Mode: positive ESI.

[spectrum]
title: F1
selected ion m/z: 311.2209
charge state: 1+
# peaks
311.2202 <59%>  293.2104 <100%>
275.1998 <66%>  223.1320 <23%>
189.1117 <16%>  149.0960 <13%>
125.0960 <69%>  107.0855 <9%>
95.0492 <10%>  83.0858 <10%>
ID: Ion formula C18H31O4+; adduct and structure open. Likely class: Fatty Acyls. Retention time: 8.1 min.
Peak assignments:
- 83.0858 C6H11+
- 95.0492 C6H7O+
- 107.0855 C8H11+
- 125.0960 C8H13O+
- 149.0960 C10H13O+
- 189.1117 C9H17O4+
- 223.1320 C13H19O3+ loss of C5H12O
- 275.1998 C18H27O2+ loss of 2 H2O
- 293.2104 C18H29O3+ loss of H2O
- 311.2202 C18H31O4+ precursor

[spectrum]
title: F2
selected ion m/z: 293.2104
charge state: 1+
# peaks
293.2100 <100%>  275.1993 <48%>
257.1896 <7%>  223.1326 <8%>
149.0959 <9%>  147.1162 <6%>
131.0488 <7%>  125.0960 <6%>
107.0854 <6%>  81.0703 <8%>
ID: Ion formula C18H29O3+; adduct and structure open. Retention time: 8.1 min.
Peak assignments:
- 81.0703 C6H9+
- 107.0854 C8H11+
- 125.0960 C8H13O+
- 131.0488 C9H7O+
- 147.1162 C11H15+
- 149.0959 C10H13O+
- 223.1326 C13H19O3+ loss of C5H10
- 257.1896 C18H25O+ loss of 2 H2O
- 275.1993 C18H27O2+ loss of H2O
- 293.2100 C18H29O3+ precursor

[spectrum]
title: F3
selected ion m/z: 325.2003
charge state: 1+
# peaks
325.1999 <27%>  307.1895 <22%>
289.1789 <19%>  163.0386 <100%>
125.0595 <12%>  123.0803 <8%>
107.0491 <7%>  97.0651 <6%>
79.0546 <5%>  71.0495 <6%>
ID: Best ion formula, uncertain: C18H29O5+. Retention time: 8.2 min.
Peak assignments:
- 71.0495 C4H7O+
- 79.0546 C6H7+
- 97.0651 C6H9O+
- 107.0491 C7H7O+
- 123.0803 C8H11O+
- 125.0595 C7H9O2+
- 163.0386 C9H7O3+
- 289.1789 C18H25O3+ loss of 2 H2O
- 307.1895 C18H27O4+ loss of H2O
- 325.1999 C18H29O5+ precursor

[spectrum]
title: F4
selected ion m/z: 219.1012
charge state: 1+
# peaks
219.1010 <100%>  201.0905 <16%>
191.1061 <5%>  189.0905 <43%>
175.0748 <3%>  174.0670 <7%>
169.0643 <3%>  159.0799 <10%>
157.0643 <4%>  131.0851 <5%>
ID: Ion formula C13H15O3+; adduct and structure open. Retention time: 8.2 min.
Peak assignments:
- 131.0851 C10H11+ loss of C3H4O3
- 157.0643 C11H9O+ loss of C2H6O2
- 159.0799 C11H11O+ loss of C2H4O2
- 169.0643 C12H9O+ loss of CH6O2
- 174.0670 C11H10O2+•
- 175.0748 C11H11O2+ loss of C2H4O
- 189.0905 C12H13O2+ loss of CH2O
- 191.1061 C12H15O2+ loss of CO
- 201.0905 C13H13O2+ loss of H2O
- 219.1010 C13H15O3+ precursor

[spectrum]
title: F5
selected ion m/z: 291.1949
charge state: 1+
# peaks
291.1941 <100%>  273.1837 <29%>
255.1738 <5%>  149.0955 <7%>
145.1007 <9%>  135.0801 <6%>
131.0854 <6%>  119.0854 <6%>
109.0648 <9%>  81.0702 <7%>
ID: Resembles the [M+H-2H2O]+ spectrum of FA 18:2;O3 (m/z 293.2111); the precursor differs by -H2. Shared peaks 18, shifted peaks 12. That gives C18H27O3+. The scaffold is a hypothesis. Retention time: 8.3 min.
Peak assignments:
- 81.0702 C6H9+
- 109.0648 C7H9O+
- 119.0854 C9H11+
- 131.0854 C10H11+
- 135.0801 C9H11O+
- 145.1007 C11H13+
- 149.0955 C10H13O+
- 255.1738 C18H23O+ loss of 2 H2O
- 273.1837 C18H25O2+ loss of H2O
- 291.1941 C18H27O3+ precursor

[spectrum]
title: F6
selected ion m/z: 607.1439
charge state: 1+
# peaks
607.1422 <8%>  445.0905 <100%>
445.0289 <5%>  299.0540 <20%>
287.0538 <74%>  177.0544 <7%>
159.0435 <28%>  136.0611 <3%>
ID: Not annotated. Retention time: 8.5 min.

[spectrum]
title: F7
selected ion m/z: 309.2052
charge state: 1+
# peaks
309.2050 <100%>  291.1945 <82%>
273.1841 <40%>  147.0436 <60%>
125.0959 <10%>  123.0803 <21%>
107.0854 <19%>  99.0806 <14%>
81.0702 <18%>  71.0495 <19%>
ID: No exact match. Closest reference: FA 18:2;O3 ([M+H-2H2O]+ 293.2111), shifted by +15.9949 (+O). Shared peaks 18, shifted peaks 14. That gives C18H29O4+. The link is tentative. Retention time: 8.5 min.
Peak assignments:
- 71.0495 C4H7O+
- 81.0702 C6H9+
- 99.0806 C6H11O+
- 107.0854 C8H11+
- 123.0803 C8H11O+
- 125.0959 C8H13O+
- 273.1841 C18H25O2+ loss of 2 H2O
- 291.1945 C18H27O3+ loss of H2O
- 309.2050 C18H29O4+ precursor

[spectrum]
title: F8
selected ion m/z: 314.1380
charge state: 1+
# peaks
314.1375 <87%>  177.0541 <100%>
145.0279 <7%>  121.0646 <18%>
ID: Ion formula C18H20NO4+; adduct and structure open. Likely class: Phenols. Retention time: 8.5 min.
Peak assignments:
- 121.0646 C8H9O+
- 145.0279 C9H5O2+
- 177.0541 C10H9O3+
- 314.1375 C18H20NO4+ precursor

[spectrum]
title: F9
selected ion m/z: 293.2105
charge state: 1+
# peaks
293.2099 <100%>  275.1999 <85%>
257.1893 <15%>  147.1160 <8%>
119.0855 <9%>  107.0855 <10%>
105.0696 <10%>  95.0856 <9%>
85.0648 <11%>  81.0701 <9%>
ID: Ion formula C18H29O3+; adduct and structure open. Retention time: 8.6 min.
Peak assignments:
- 81.0701 C6H9+
- 85.0648 C5H9O+
- 95.0856 C7H11+
- 105.0696 C8H9+
- 107.0855 C8H11+
- 119.0855 C9H11+
- 147.1160 C11H15+
- 257.1893 C18H25O+ loss of 2 H2O
- 275.1999 C18H27O2+ loss of H2O
- 293.2099 C18H29O3+ precursor

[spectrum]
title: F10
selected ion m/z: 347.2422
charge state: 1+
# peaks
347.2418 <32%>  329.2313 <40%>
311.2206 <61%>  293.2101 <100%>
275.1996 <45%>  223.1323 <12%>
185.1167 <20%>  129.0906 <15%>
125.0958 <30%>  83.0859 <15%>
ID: Ion C18H35O6+, likely [M+H]+ of C18H34O6; structure open. Retention time: 8.7 min.
Peak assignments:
- 83.0859 C6H11+
- 125.0958 C8H13O+
- 129.0906 C7H13O2+
- 185.1167 C10H17O3+
- 275.1996 C18H27O2+ loss of H8O4
- 293.2101 C18H29O3+ loss of 3 H2O
- 311.2206 C18H31O4+ loss of 2 H2O
- 329.2313 C18H33O5+ loss of H2O
- 347.2418 C18H35O6+ precursor

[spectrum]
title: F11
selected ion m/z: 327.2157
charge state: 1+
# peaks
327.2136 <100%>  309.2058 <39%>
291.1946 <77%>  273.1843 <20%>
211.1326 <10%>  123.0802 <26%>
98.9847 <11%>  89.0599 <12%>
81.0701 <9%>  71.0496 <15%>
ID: Not annotated. Retention time: 8.8 min.

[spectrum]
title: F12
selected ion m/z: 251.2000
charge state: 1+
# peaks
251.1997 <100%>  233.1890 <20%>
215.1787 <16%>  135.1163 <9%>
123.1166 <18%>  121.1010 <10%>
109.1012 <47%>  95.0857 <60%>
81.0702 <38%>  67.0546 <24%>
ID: Ion formula C16H27O2+; adduct and structure open. Likely class: Fatty Acyls. Retention time: 8.8 min.
Peak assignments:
- 67.0546 C5H7+
- 81.0702 C6H9+
- 95.0857 C7H11+
- 109.1012 C8H13+
- 121.1010 C9H13+
- 123.1166 C9H15+
- 135.1163 C10H15+
- 215.1787 C16H23+ loss of 2 H2O
- 233.1890 C16H25O+ loss of H2O
- 251.1997 C16H27O2+ precursor

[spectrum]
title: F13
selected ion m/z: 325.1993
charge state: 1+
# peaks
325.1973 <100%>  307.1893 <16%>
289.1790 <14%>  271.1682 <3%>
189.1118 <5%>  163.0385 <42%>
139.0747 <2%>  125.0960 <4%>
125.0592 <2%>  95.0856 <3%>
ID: Unassigned. Retention time: 9.3 min.

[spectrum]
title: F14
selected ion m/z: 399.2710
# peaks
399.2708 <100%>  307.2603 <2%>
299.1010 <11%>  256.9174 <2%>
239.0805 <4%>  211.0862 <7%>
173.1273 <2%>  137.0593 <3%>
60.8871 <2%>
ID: Not annotated. Retention time: 9.4 min.

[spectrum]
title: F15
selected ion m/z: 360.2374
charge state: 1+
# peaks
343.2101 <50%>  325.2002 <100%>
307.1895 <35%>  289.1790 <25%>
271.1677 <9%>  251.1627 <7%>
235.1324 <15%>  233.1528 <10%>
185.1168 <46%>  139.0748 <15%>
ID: Ion formula C18H34NO6+; adduct and structure open. Retention time: 9.5 min.
Peak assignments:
- 139.0748 C8H11O2+
- 185.1168 C10H17O3+
- 233.1528 C15H21O2+
- 289.1790 C18H25O3+ loss of H9NO3
- 307.1895 C18H27O4+ loss of 2 H2O + NH3
- 325.2002 C18H29O5+ loss of H2O + NH3
- 343.2101 C18H31O6+ loss of NH3

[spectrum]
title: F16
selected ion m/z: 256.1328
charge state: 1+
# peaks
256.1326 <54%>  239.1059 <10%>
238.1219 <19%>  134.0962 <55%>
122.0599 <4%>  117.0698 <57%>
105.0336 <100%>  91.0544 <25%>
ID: Ion C16H18NO2+, likely [M+H]+ of C16H17NO2; structure open. Likely class: Benzene and substituted derivatives. Retention time: 9.7 min.
Peak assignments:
- 91.0544 C7H7+
- 105.0336 C7H5O+
- 117.0698 C9H9+
- 122.0599 C7H8NO+
- 134.0962 C9H12N+
- 238.1219 C16H16NO+ loss of H2O
- 239.1059 C16H15O2+ loss of NH3
- 256.1326 C16H18NO2+ precursor
Possible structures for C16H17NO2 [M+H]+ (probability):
- N-Benzoyl-L-phenylalaninol, O=C(NC(CO)Cc1ccccc1)c1ccccc1: 0.42
- other: 0.58

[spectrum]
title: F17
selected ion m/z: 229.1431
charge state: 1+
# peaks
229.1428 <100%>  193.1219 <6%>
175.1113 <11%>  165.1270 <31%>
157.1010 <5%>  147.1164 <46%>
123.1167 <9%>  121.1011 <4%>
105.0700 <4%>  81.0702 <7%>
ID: Tentative: FA 12:2;O2 (C12H20O4, [M+H]+). Retention time: 9.7 min.
Peak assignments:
- 81.0702 C6H9+
- 105.0700 C8H9+
- 121.1011 C9H13+
- 123.1167 C9H15+
- 147.1164 C11H15+ loss of CH6O4
- 157.1010 C12H13+ loss of H8O4
- 165.1270 C11H17O+ loss of CH2O2 + H2O
- 175.1113 C12H15O+ loss of 3 H2O
- 193.1219 C12H17O2+ loss of 2 H2O
- 229.1428 C12H21O4+ precursor

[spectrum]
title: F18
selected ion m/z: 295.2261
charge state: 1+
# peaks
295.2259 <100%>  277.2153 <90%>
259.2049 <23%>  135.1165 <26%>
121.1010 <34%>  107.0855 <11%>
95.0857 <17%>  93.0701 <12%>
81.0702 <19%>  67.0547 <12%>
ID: Ion formula C18H31O3+; adduct and structure open. Retention time: 9.8 min.
Peak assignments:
- 67.0547 C5H7+
- 81.0702 C6H9+
- 93.0701 C7H9+
- 95.0857 C7H11+
- 107.0855 C8H11+
- 121.1010 C9H13+
- 135.1165 C10H15+
- 259.2049 C18H27O+ loss of 2 H2O
- 277.2153 C18H29O2+ loss of H2O
- 295.2259 C18H31O3+ precursor

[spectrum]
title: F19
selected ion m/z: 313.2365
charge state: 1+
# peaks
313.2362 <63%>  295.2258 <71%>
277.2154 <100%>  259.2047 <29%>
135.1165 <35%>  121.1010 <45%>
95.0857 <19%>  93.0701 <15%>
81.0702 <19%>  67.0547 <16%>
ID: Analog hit: FA 18:2;O3 | [M+H-H2O]+ | delta +2.0157 | +H2. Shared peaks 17, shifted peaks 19. That gives C18H33O4+. Most simply two more hydrogens (a reduced form), position undetermined. The link is tentative. Retention time: 9.8 min.
Peak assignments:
- 67.0547 C5H7+
- 81.0702 C6H9+
- 93.0701 C7H9+
- 95.0857 C7H11+
- 121.1010 C9H13+
- 135.1165 C10H15+
- 259.2047 C18H27O+ loss of 3 H2O
- 277.2154 C18H29O2+ loss of 2 H2O
- 295.2258 C18H31O3+ loss of H2O
- 313.2362 C18H33O4+ precursor

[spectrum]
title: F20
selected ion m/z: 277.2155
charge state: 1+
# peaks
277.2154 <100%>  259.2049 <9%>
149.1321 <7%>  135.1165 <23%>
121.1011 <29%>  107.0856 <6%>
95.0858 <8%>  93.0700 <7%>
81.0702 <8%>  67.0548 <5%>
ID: Ion formula C18H29O2+; adduct and structure open. Likely class: Fatty Acyls. Retention time: 9.8 min.
Peak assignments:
- 67.0548 C5H7+
- 81.0702 C6H9+
- 93.0700 C7H9+
- 95.0858 C7H11+
- 107.0856 C8H11+
- 121.1011 C9H13+
- 135.1165 C10H15+
- 149.1321 C11H17+
- 259.2049 C18H27O+ loss of H2O
- 277.2154 C18H29O2+ precursor

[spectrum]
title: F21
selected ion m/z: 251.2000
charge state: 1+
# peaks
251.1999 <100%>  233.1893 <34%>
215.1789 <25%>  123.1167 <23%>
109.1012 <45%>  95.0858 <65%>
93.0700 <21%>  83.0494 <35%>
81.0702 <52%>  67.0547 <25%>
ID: Ion formula C16H27O2+; adduct and structure open. Retention time: 9.9 min.
Peak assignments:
- 67.0547 C5H7+
- 81.0702 C6H9+
- 83.0494 C5H7O+
- 93.0700 C7H9+
- 95.0858 C7H11+
- 109.1012 C8H13+
- 123.1167 C9H15+
- 215.1789 C16H23+ loss of 2 H2O
- 233.1893 C16H25O+ loss of H2O
- 251.1999 C16H27O2+ precursor

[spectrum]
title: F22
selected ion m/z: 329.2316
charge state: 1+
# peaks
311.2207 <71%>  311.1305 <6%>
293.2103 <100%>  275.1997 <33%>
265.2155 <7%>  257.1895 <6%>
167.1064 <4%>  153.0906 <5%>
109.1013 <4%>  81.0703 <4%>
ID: Ion formula C18H33O5+; adduct and structure open. Likely class: Fatty Acyls. Retention time: 10.0 min.
Peak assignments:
- 153.0906 C9H13O2+
- 257.1895 C18H25O+ loss of H8O4
- 265.2155 C17H29O2+ loss of CH2O2 + H2O
- 275.1997 C18H27O2+ loss of 3 H2O
- 293.2103 C18H29O3+ loss of 2 H2O
- 311.2207 C18H31O4+ loss of H2O

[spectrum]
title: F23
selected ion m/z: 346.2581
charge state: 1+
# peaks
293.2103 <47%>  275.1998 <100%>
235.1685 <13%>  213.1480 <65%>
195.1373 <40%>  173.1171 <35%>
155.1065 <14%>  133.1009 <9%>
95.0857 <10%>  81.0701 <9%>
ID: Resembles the [M+NH4]+ spectrum of FA 18:1;O3 (m/z 348.2744); the precursor differs by -H2. 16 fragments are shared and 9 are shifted. That gives C18H32O5 ([M+NH4]+). The link is tentative. Retention time: 10.0 min.
Peak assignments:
- 133.1009 C10H13+
- 155.1065 C9H15O2+
- 173.1171 C9H17O3+
- 213.1480 C12H21O3+
- 275.1998 C18H27O2+ loss of H9NO3
- 293.2103 C18H29O3+ loss of 2 H2O + NH3

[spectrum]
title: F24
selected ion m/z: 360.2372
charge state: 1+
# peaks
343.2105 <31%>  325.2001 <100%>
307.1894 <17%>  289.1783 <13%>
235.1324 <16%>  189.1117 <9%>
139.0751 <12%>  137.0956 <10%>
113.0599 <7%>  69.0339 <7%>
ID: Ion C18H34NO6+, likely [M+NH4]+ of C18H30O6; structure open. Retention time: 10.0 min.
Peak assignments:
- 69.0339 C4H5O+
- 113.0599 C6H9O2+
- 137.0956 C9H13O+
- 139.0751 C8H11O2+
- 189.1117 C9H17O4+
- 307.1894 C18H27O4+ loss of 2 H2O + NH3
- 325.2001 C18H29O5+ loss of H2O + NH3
- 343.2105 C18H31O6+ loss of NH3

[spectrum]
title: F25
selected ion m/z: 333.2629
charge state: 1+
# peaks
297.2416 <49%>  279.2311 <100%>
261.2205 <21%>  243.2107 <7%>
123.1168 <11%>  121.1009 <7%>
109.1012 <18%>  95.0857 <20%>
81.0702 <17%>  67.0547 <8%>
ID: Ion C18H37O5+, likely [M+H]+ of C18H36O5; structure open. Likely class: Fatty Acyls. Retention time: 10.1 min.
Peak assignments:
- 67.0547 C5H7+
- 81.0702 C6H9+
- 95.0857 C7H11+
- 109.1012 C8H13+
- 121.1009 C9H13+
- 123.1168 C9H15+
- 243.2107 C18H27+ loss of H10O5
- 261.2205 C18H29O+ loss of H8O4
- 279.2311 C18H31O2+ loss of 3 H2O
- 297.2416 C18H33O3+ loss of 2 H2O

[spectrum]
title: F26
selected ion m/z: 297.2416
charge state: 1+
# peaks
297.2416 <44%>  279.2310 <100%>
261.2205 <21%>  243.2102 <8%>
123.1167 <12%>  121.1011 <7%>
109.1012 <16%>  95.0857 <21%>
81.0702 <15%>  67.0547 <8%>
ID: Ion formula C18H33O3+; adduct and structure open. Retention time: 10.2 min.
Peak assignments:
- 67.0547 C5H7+
- 81.0702 C6H9+
- 95.0857 C7H11+
- 109.1012 C8H13+
- 121.1011 C9H13+
- 123.1167 C9H15+
- 243.2102 C18H27+ loss of 3 H2O
- 261.2205 C18H29O+ loss of 2 H2O
- 279.2310 C18H31O2+ loss of H2O
- 297.2416 C18H33O3+ precursor

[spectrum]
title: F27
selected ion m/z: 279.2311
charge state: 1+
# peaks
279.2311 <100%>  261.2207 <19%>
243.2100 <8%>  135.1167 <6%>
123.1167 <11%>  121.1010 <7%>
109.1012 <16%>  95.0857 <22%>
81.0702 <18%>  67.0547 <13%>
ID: Ion formula C18H31O2+; adduct and structure open. Likely class: Fatty Acyls. Retention time: 10.2 min.
Peak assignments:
- 67.0547 C5H7+
- 81.0702 C6H9+
- 95.0857 C7H11+
- 109.1012 C8H13+
- 121.1010 C9H13+
- 123.1167 C9H15+
- 135.1167 C10H15+
- 243.2100 C18H27+ loss of 2 H2O
- 261.2207 C18H29O+ loss of H2O
- 279.2311 C18H31O2+ precursor

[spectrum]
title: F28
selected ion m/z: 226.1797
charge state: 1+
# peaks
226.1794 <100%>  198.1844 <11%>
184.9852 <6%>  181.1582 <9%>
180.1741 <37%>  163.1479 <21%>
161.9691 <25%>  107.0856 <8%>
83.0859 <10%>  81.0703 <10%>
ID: Ion formula C13H24NO2+; adduct and structure open. Retention time: 10.2 min.
Peak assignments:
- 81.0703 C6H9+
- 83.0859 C6H11+
- 107.0856 C8H11+
- 163.1479 C12H19+ loss of CH5NO2
- 180.1741 C12H22N+ loss of CH2O2
- 181.1582 C12H21O+ loss of CH3NO
- 198.1844 C12H24NO+ loss of CO
- 226.1794 C13H24NO2+ precursor

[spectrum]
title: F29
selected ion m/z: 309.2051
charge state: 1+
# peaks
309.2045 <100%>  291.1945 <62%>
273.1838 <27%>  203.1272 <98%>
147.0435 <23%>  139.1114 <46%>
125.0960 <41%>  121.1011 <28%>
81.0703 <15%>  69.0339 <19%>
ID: Ion formula C18H29O4+; adduct and structure open. Retention time: 10.4 min.
Peak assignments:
- 69.0339 C4H5O+
- 81.0703 C6H9+
- 121.1011 C9H13+
- 125.0960 C8H13O+
- 139.1114 C9H15O+
- 147.0435 C9H7O2+
- 203.1272 C10H19O4+
- 273.1838 C18H25O2+ loss of 2 H2O
- 291.1945 C18H27O3+ loss of H2O
- 309.2045 C18H29O4+ precursor

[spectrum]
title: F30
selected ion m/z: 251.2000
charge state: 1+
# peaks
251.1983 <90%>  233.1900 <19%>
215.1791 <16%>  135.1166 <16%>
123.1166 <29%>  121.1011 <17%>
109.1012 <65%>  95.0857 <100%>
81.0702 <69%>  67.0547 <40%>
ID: No confident match or formula. Retention time: 10.4 min.

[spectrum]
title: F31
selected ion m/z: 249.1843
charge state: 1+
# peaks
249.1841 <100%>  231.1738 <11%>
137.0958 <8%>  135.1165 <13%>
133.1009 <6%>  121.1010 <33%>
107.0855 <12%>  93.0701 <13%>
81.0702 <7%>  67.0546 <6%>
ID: Ion formula C16H25O2+; adduct and structure open. Retention time: 10.4 min.
Peak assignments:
- 67.0546 C5H7+
- 81.0702 C6H9+
- 93.0701 C7H9+
- 107.0855 C8H11+
- 121.1010 C9H13+
- 133.1009 C10H13+
- 135.1165 C10H15+
- 137.0958 C9H13O+
- 231.1738 C16H23O+ loss of H2O
- 249.1841 C16H25O2+ precursor

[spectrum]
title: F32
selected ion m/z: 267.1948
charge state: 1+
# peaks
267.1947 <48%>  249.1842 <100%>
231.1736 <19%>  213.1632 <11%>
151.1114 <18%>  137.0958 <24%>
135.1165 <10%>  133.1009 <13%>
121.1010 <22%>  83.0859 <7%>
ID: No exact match. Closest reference: FA 18:2;O ([M+H]+ 297.2424), shifted by -30.0470 (-C2H6). (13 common, 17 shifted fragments) Likely C16H26O3, observed as [M+H]+. The link is tentative. Retention time: 10.4 min.
Peak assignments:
- 83.0859 C6H11+
- 121.1010 C9H13+
- 133.1009 C10H13+
- 135.1165 C10H15+
- 137.0958 C9H13O+
- 151.1114 C10H15O+
- 213.1632 C16H21+ loss of 3 H2O
- 231.1736 C16H23O+ loss of 2 H2O
- 249.1842 C16H25O2+ loss of H2O
- 267.1947 C16H27O3+ precursor

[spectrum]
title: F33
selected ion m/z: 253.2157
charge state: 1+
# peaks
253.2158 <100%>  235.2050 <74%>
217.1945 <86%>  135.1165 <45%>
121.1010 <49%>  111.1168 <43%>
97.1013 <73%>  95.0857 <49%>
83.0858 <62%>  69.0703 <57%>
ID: Ion formula C16H29O2+; adduct and structure open. Likely class: Fatty Acyls. Retention time: 10.6 min.
Peak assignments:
- 69.0703 C5H9+
- 83.0858 C6H11+
- 95.0857 C7H11+
- 97.1013 C7H13+
- 111.1168 C8H15+
- 121.1010 C9H13+
- 135.1165 C10H15+
- 217.1945 C16H25+ loss of 2 H2O
- 235.2050 C16H27O+ loss of H2O
- 253.2158 C16H29O2+ precursor

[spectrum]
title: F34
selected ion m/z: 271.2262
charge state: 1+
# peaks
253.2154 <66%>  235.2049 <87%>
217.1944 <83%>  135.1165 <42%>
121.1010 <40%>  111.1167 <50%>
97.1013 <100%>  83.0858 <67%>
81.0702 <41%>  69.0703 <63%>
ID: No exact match. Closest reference: 16-hydroxypalmitic acid, O=C(O)CCCCCCCCCCCCCCCO ([M+H]+ 273.2424), shifted by -2.0157 (-H2). 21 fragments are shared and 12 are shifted. That gives C16H30O3 ([M+H]+). Suggests two fewer hydrogens (one more ring or double bond). The link is tentative. Retention time: 10.6 min.
Peak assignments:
- 69.0703 C5H9+
- 81.0702 C6H9+
- 83.0858 C6H11+
- 97.1013 C7H13+
- 111.1167 C8H15+
- 121.1010 C9H13+
- 135.1165 C10H15+
- 217.1944 C16H25+ loss of 3 H2O
- 235.2049 C16H27O+ loss of 2 H2O
- 253.2154 C16H29O2+ loss of H2O

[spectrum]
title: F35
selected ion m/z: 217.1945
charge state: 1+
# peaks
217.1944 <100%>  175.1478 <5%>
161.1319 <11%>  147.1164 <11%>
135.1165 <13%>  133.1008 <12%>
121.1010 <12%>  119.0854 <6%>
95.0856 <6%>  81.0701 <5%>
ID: Ion formula C16H25+; adduct and structure open. Retention time: 10.7 min.
Peak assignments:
- 81.0701 C6H9+
- 95.0856 C7H11+
- 119.0854 C9H11+ loss of C7H14
- 121.1010 C9H13+ loss of C7H12
- 133.1008 C10H13+ loss of C6H12
- 135.1165 C10H15+ loss of C6H10
- 147.1164 C11H15+ loss of C5H10
- 161.1319 C12H17+ loss of C4H8
- 175.1478 C13H19+ loss of C3H6
- 217.1944 C16H25+ precursor

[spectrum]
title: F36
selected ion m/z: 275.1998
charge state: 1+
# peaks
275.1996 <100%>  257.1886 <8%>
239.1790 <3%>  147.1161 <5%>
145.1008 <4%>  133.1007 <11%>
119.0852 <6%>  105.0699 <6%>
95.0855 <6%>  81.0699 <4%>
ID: Ion formula C18H27O2+; adduct and structure open. Likely class: Fatty Acyls. Retention time: 10.7 min.
Peak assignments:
- 81.0699 C6H9+
- 95.0855 C7H11+
- 105.0699 C8H9+
- 119.0852 C9H11+
- 133.1007 C10H13+
- 145.1008 C11H13+
- 147.1161 C11H15+
- 239.1790 C18H23+ loss of 2 H2O
- 275.1996 C18H27O2+ precursor

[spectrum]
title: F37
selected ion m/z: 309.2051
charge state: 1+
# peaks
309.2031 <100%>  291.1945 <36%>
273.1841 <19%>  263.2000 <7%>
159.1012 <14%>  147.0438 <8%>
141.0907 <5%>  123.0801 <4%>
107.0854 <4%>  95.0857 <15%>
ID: No annotation. Retention time: 10.9 min.

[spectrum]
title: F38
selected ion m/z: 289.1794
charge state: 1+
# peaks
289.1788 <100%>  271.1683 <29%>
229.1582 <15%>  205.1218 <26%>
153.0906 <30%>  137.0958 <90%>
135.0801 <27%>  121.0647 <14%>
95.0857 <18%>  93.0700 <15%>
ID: Ion formula C18H25O3+; adduct and structure open. Retention time: 11.0 min.
Peak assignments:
- 93.0700 C7H9+
- 95.0857 C7H11+
- 121.0647 C8H9O+
- 135.0801 C9H11O+
- 137.0958 C9H13O+
- 153.0906 C9H13O2+
- 205.1218 C13H17O2+ loss of C5H8O
- 229.1582 C16H21O+ loss of C2H4O2
- 271.1683 C18H23O2+ loss of H2O
- 289.1788 C18H25O3+ precursor

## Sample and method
Source: Solanum
Instrument: Q Exactive Plus
Preparation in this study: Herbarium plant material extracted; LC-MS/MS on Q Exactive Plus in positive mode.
Method: positive mode, Q Exactive Plus
Material: herbarium plant specimen
Data set: RFA Herbarium Solanum samples 2018
Tags: Solanum, Herbarium
